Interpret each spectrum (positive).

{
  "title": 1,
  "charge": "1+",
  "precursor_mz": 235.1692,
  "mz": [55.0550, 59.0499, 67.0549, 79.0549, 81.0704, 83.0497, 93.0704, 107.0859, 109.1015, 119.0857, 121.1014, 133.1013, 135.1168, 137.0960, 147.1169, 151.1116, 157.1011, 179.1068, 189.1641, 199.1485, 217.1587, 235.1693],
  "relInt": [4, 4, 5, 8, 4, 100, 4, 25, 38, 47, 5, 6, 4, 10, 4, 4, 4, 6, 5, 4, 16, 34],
  "annotation": ["C4H7+", "C3H7O+", "C5H7+", "C6H7+", "", "C5H7O+", "C7H9+", "C8H11+", "C8H13+", "C9H11+", "C9H13+", "C10H13+", "", "C9H13O+ (loss of C6H10O)", "", "", "", "C11H15O2+ (loss of C4H8)", "C14H21+ (loss of CH2O2)", "C15H19+ (loss of 2 H2O)", "C15H21O+ (loss of H2O)", "C15H23O2+ precursor"]
}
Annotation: Ion formula C15H23O2+; adduct and structure open. Likely class: Prenol lipids. Confidence 1.00. RT 260 s.

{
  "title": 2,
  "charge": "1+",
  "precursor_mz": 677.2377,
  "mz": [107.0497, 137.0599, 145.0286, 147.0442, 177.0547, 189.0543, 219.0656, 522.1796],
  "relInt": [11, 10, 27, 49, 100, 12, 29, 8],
  "annotation": ["C7H7O+", "C8H9O2+", "C9H5O2+", "C9H7O2+", "C10H9O3+", "C11H9O3+", "C12H11O4+", ""]
}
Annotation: Ion formula C40H37O10+; adduct and structure open. Confidence 0.93. RT 261 s.
Possible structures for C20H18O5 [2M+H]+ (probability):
0.30 Demethoxycurcumin, COc1cc(C=CC(=O)CC(=O)C=Cc2ccc(O)cc2)ccc1O
0.70 something else

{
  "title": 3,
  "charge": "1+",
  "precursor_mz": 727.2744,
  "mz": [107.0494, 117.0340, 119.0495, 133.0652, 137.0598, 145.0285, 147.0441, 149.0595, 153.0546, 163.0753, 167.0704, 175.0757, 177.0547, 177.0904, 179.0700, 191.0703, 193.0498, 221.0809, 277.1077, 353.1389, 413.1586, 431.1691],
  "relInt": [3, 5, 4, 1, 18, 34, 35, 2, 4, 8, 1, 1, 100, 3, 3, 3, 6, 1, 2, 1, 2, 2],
  "annotation": ["", "C8H5O+", "", "", "C8H9O2+", "C9H5O2+", "C9H7O2+", "", "", "C10H11O2+", "", "", "C10H9O3+", "", "", "", "C10H9O4+", "", "", "", "", ""]
}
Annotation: Ion formula C41H43O12+; adduct and structure open. Likely class: Dibenzylbutane lignans. Confidence 0.99. RT 261 s.

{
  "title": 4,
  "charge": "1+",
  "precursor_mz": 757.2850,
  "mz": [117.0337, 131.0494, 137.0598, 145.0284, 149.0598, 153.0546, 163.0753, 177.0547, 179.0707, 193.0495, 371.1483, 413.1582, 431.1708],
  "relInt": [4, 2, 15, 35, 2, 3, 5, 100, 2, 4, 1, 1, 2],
  "annotation": ["", "", "C8H9O2+", "C9H5O2+", "", "", "C10H11O2+", "C10H9O3+", "", "C10H9O4+", "", "", ""]
}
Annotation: Ion formula C42H45O13+; adduct and structure open. Likely class: Dibenzylbutane lignans. Confidence 0.97. RT 264 s.

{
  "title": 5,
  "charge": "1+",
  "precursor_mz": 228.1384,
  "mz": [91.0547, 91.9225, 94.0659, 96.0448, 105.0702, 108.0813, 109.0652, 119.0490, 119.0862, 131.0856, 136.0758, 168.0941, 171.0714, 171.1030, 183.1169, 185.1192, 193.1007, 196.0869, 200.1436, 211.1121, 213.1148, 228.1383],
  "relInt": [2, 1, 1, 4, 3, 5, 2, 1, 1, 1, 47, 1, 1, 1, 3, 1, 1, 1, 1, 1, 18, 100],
  "annotation": ["C7H7+", "", "", "C5H6NO+", "C8H9+", "C7H10N+", "C7H9O+", "", "", "", "C8H10NO+ (loss of C7H8)", "", "", "", "C14H15+ (loss of CH3NO)", "", "", "", "", "", "C14H15NO+•", "C15H18NO+ precursor"]
}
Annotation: Ion formula C15H18NO+; adduct and structure open. Confidence 0.98. RT 266 s.

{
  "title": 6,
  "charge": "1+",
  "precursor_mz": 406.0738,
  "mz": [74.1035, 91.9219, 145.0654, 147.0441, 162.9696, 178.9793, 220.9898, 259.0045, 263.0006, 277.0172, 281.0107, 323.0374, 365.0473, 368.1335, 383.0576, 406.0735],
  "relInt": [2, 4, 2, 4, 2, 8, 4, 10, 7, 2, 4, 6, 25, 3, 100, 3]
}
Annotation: Unassigned. RT 267 s.

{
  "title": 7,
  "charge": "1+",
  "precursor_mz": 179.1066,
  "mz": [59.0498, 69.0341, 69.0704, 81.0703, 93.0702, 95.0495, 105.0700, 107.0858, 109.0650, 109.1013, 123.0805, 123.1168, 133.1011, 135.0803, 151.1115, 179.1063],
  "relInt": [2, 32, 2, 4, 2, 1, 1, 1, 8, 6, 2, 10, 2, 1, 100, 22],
  "annotation": ["C3H7O+", "C4H5O+", "C5H9+", "C6H9+ (loss of C5H6O2)", "C7H9+ (loss of C4H6O2)", "C6H7O+ (loss of C5H8O)", "C8H9+ (loss of C3H6O2)", "C8H11+ (loss of C3H4O2)", "C7H9O+ (loss of C4H6O)", "C8H13+ (loss of C3H2O2)", "C8H11O+ (loss of C3H4O)", "C9H15+ (loss of C2O2)", "C10H13+ (loss of CH2O2)", "C9H11O+ (loss of C2H4O)", "C10H15O+ (loss of CO)", "C11H15O2+ precursor"]
}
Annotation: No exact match. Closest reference: Geranic acid, CC(C)=CCCC(C)=CC(=O)O ([M+H-H2O]+ 151.1117), shifted by +27.9949 (+CO). 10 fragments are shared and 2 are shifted. Ion formula C11H15O2+. Treat the relationship as a lead only. RT 269 s.

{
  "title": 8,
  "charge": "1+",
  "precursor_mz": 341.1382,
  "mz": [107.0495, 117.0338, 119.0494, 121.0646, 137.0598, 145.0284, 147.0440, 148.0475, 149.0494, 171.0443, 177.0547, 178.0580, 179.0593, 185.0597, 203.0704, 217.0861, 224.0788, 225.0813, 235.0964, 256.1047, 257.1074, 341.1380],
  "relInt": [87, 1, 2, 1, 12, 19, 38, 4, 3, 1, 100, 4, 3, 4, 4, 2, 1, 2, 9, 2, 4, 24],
  "annotation": ["C7H7O+", "", "", "", "C8H9O2+", "C9H5O2+", "C9H7O2+", "", "", "", "C10H9O3+", "", "", "C12H9O2+", "", "", "", "", "C13H15O4+", "", "", "C20H21O5+ precursor"]
}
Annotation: C20H21O5+; most likely C20H20O5 as [M+H]+. No structure assigned. Likely class: Diarylheptanoids. Confidence 0.99. RT 272 s.
Possible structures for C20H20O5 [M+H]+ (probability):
0.53 COc1cc(C=CC(=O)CC(=O)CCc2ccc(O)cc2)ccc1O
0.47 something else

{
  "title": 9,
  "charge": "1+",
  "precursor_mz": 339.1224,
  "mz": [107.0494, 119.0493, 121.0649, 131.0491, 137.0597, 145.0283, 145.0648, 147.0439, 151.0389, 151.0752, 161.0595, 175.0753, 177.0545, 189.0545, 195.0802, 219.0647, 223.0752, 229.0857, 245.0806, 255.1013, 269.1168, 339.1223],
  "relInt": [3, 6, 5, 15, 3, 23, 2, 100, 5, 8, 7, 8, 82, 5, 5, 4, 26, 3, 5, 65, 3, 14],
  "annotation": ["C7H7O+", "C8H7O+ from *C=Cc1ccc(O)cc1", "C8H9O+ from *C=Cc1ccc(O)cc1", "C9H7O+", "C8H9O2+", "C9H5O2+", "C10H9O+", "C9H7O2+ coumaroyl acylium", "C8H7O3+", "C9H11O2+", "C10H9O2+ from *CC(=O)C=Cc1ccc(O)cc1", "C11H11O2+", "C10H9O3+ feruloyl acylium", "C11H9O3+", "C14H11O+", "C12H11O4+ from *C(=O)CC(=O)C=Cc1ccc(O)c(OC)c1", "C15H11O2+", "C14H13O3+", "", "C16H15O3+ (loss of C4H4O2)", "C17H17O3+ (loss of C3H2O2)", "C20H19O5+ precursor"]
}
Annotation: [M+H]+ of Demethoxycurcumin (C20H18O5); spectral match. COc1cc(C=CC(=O)CC(=O)C=Cc2ccc(O)cc2)ccc1O. Compound class: Diarylheptanoids. RT 272 s.

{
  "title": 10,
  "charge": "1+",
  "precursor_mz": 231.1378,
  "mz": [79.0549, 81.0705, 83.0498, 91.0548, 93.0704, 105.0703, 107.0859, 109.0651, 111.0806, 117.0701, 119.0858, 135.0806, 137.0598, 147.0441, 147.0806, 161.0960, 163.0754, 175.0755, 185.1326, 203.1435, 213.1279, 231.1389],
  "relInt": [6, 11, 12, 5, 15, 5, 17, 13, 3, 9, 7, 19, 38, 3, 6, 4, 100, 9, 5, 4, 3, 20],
  "annotation": ["C6H7+", "C6H9+", "C5H7O+", "C7H7+", "C7H9+", "C8H9+", "C8H11+", "C7H9O+", "", "C9H9+", "C9H11+", "C9H11O+ (loss of C6H8O)", "C8H9O2+ (loss of C7H10)", "", "C10H11O+ (loss of C5H8O)", "", "C10H11O2+ (loss of C5H8)", "C11H11O2+ (loss of C4H8)", "C14H17+ (loss of CH2O2)", "C14H19O+ (loss of CO)", "", "C15H19O2+ precursor"]
}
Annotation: Ion formula C15H19O2+; adduct and structure open. Confidence 1.00. RT 274 s.

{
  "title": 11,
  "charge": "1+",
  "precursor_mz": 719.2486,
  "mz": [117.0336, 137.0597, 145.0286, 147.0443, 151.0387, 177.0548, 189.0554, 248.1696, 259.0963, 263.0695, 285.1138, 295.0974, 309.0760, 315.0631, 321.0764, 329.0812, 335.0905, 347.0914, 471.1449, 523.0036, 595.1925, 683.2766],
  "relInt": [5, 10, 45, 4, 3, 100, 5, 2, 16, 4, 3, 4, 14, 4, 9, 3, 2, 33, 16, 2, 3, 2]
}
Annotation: Unknown. RT 275 s.

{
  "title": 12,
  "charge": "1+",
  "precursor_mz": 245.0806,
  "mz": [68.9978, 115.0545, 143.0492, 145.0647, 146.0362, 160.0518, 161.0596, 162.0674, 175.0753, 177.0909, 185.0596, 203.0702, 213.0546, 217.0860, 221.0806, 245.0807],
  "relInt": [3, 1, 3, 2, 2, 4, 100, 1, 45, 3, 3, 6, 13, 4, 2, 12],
  "annotation": ["", "", "", "", "", "", "C10H9O2+ (loss of C4H4O2)", "", "C11H11O2+ (loss of C3H2O2)", "", "", "C12H11O3+ (loss of C2H2O)", "C13H9O3+ (loss of CH4O)", "C13H13O3+ (loss of CO)", "", "C14H13O4+ precursor"]
}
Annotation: Ion formula C14H13O4+; adduct and structure open. Confidence 1.00. RT 276 s.
Possible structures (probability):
0.09 COc1cc(C=CC2CC(O)=CC(=O)O2)ccc1O as [M+H-H2O]+
0.04 COc1ccc(C=Cc2cc(=O)cc(O)o2)cc1 as [M+H]+ (in silico)
0.87 something else

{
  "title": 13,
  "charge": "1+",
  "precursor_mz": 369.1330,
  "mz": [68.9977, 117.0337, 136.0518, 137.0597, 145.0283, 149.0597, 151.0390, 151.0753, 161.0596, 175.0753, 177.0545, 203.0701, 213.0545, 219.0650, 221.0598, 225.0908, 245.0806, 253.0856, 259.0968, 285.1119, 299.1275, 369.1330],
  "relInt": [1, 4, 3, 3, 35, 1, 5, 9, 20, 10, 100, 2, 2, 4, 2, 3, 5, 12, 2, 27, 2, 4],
  "annotation": ["", "C8H5O+", "", "C8H9O2+", "C9H5O2+", "", "C8H7O3+", "C9H11O2+", "C10H9O2+", "C11H11O2+", "C10H9O3+", "C12H11O3+", "C13H9O3+", "C12H11O4+", "C15H9O2+", "C15H13O2+", "C14H13O4+", "C16H13O3+", "C15H15O4+", "C17H17O4+ (loss of C4H4O2)", "C18H19O4+ (loss of C3H2O2)", "C21H21O6+ precursor"]
}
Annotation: Level 2: curcumin | C21H20O6 | [M+H]+ | COc1cc(C=CC(=O)CC(=O)C=Cc2ccc(O)c(OC)c2)ccc1O The isomer COc1cc(C=CC(=O)C=C(O)C=Cc2ccc(O)c(OC)c2)ccc1O fits about as well. Compound class: Diarylheptanoids. RT 277 s.

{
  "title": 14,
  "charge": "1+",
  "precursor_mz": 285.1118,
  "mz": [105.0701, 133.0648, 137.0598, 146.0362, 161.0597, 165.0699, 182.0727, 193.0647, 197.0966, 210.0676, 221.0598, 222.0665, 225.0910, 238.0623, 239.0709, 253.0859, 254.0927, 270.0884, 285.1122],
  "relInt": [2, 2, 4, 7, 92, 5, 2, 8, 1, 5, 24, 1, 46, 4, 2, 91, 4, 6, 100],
  "annotation": ["", "", "C8H9O2+", "", "C10H9O2+", "C13H9+", "", "C14H9O+ (loss of C3H8O3)", "", "", "C15H9O2+ (loss of C2H8O2)", "", "C15H13O2+ (loss of C2H4O2)", "", "", "C16H13O3+ (loss of CH4O)", "", "", "C17H17O4+ precursor"]
}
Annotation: Ion formula C17H17O4+; adduct and structure open. Confidence 1.00. RT 277 s.

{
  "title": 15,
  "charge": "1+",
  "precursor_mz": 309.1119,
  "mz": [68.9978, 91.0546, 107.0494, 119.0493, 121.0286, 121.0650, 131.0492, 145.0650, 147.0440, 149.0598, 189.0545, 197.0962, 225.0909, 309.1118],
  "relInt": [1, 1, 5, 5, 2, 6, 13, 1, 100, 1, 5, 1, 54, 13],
  "annotation": ["C3HO2+", "", "C7H7O+", "C8H7O+", "C7H5O2+", "C8H9O+", "C9H7O+", "C10H9O+", "C9H7O2+", "C9H9O2+", "C11H9O3+", "C14H13O+", "C15H13O2+ (loss of C4H4O2)", "C19H17O4+ precursor"]
}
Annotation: Bisdemethoxycurcumin, C19H16O4, [M+H]+, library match (level 2). SMILES O=C(C=Cc1ccc(O)cc1)CC(=O)C=Cc1ccc(O)cc1 The spectrum does not separate it from 5-hydroxy-1,7-bis(4-hydroxyphenyl)hepta-1,4,6-trien-3-one (O=C(C=Cc1ccc(O)cc1)C=C(O)C=Cc1ccc(O)cc1). RT 278 s.

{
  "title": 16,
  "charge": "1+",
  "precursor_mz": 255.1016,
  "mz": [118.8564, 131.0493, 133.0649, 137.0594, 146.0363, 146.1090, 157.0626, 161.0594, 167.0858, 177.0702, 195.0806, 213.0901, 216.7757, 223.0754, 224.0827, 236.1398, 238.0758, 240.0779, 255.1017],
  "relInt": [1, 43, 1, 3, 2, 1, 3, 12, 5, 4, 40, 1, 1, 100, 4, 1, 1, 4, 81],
  "annotation": ["", "C9H7O+", "", "", "", "", "", "C10H9O2+ (loss of C6H6O)", "C13H11+ (loss of C3H4O3)", "", "C14H11O+ (loss of C2H4O2)", "", "", "C15H11O2+ (loss of CH4O)", "", "", "", "", "C16H15O3+ precursor"]
}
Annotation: Ion formula C16H15O3+; adduct and structure open. Confidence 1.00. RT 280 s.

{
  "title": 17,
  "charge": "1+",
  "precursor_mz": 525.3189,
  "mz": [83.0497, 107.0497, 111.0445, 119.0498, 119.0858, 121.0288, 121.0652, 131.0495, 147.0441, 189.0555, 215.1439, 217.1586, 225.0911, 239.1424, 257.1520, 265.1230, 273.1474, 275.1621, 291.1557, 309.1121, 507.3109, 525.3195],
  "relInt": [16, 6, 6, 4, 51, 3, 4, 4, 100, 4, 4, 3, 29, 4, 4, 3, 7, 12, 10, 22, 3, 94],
  "annotation": ["C5H7O+", "C7H7O+", "C6H7O2+", "C8H7O+", "C9H11+", "", "", "", "C9H7O2+", "", "C15H19O+", "", "C15H13O2+", "", "C15H22NaO2+", "", "C15H22NaO3+", "C15H24NaO3+", "", "", "", "C30H46NaO6+ precursor"]
}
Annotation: C30H46NaO6+; most likely C30H46O6 as [M+Na]+. No structure assigned. Confidence 0.91. RT 280 s.

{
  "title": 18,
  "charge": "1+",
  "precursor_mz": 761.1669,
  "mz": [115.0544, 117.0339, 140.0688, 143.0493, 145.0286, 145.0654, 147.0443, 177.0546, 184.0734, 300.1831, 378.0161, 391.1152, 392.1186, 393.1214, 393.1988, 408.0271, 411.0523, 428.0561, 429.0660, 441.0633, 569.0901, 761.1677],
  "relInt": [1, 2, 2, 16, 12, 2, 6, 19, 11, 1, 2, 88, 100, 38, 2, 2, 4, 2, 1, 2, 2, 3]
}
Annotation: Unknown. RT 281 s.

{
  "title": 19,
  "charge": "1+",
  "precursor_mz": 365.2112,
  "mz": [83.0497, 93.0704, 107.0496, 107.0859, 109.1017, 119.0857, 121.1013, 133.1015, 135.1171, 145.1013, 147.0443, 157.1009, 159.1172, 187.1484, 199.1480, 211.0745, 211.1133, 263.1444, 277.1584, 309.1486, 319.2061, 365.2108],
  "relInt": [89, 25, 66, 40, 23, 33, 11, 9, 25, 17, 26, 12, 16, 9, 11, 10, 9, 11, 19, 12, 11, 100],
  "annotation": ["C5H7O+", "C7H9+", "C7H7O+", "C8H11+", "C8H13+", "C9H11+", "C9H13+", "C10H13+", "C10H15+", "C11H13+", "C9H7O2+", "C12H13+", "C12H15+", "C14H19+", "C15H19+", "", "", "C19H19O+", "C20H21O+ (loss of C4H8O2)", "C20H21O3+ (loss of C4H8)", "C23H27O+ (loss of CH2O2)", "C24H29O3+ precursor"]
}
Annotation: Tentative composition C24H29O3+. Confidence 0.68. RT 284 s.

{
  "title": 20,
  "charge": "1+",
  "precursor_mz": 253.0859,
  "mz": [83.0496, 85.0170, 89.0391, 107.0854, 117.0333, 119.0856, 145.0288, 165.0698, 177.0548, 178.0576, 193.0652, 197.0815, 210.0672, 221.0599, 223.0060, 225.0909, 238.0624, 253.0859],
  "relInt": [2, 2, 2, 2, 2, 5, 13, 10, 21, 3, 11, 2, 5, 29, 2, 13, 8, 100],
  "annotation": ["C5H7O+", "", "C7H5+", "", "C8H5O+", "", "C9H5O2+", "C13H9+ (loss of C3H4O3)", "C10H9O3+ (loss of C6H4)", "", "C14H9O+ (loss of C2H4O2)", "", "C14H10O2+•", "C15H9O2+ (loss of CH4O)", "", "C15H13O2+ (loss of CO)", "C15H10O3+•", "C16H13O3+ precursor"]
}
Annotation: Ion formula C16H13O3+; adduct and structure open. Confidence 1.00. RT 284 s.

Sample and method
Species named by the depositors: Homo sapiens
Instrument: Q Exactive
Method: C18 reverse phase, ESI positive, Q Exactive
Extract: methanol-water (1:1)
Dataset: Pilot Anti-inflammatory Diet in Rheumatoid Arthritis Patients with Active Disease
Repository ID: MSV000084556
